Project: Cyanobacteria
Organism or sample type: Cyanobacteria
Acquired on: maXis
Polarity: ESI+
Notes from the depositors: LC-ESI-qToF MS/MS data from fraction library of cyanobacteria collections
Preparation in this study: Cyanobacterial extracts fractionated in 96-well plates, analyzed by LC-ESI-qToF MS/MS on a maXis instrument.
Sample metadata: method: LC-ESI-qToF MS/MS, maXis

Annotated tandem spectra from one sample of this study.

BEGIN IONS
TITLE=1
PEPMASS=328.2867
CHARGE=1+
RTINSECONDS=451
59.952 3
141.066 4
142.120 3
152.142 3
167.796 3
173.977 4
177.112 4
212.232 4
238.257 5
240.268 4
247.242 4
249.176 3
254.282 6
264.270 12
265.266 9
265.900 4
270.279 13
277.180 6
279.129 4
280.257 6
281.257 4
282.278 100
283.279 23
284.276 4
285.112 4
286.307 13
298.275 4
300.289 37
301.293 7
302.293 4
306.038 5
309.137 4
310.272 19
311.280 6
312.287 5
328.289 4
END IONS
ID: Composition C19H38NO3+; not identified further. (p = 0.93).
Peaks:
247.242 C18H31+ (CH7NO3 lost)
254.282 C17H36N+ (C2H2O3 lost)
264.270 C18H34N+ (CH2O2 + H2O lost)
270.279 C17H36NO+ (C2H2O2 lost)
282.278 C18H36NO+ (CH2O2 lost)
300.289 C18H38NO2+ (CO lost)
310.272 C19H36NO2+ (H2O lost)

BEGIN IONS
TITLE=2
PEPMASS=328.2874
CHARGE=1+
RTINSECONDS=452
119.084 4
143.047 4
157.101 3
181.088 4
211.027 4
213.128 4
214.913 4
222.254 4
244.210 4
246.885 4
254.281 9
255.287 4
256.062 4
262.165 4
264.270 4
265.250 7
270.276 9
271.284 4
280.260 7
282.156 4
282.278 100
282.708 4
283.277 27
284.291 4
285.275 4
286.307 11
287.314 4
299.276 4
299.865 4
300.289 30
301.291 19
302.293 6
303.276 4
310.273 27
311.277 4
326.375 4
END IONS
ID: Composition C19H38NO3+; not identified further. (p = 0.93).
Peaks:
119.084 C9H11+
254.281 C17H36N+ (C2H2O3 lost)
264.270 C18H34N+ (CH2O2 + H2O lost)
265.250 C18H33O+ (CH5NO2 lost)
270.276 C17H36NO+ (C2H2O2 lost)
280.260 C18H34NO+ (CH4O2 lost)
282.278 C18H36NO+ (CH2O2 lost)
300.289 C18H38NO2+ (CO lost)
310.273 C19H36NO2+ (H2O lost)
Structure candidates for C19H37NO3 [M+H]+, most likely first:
N-[(2S)-1-hydroxy-3-oxooctadecan-2-yl]formamide, CCCCCCCCCCCCCCCC(=O)C(CO)NC=O (0.06)
N-methylsphingosine, CCCCCCCCCCCCCC=CC(O)C(CO)NC=O (0.04)
something else (0.90)
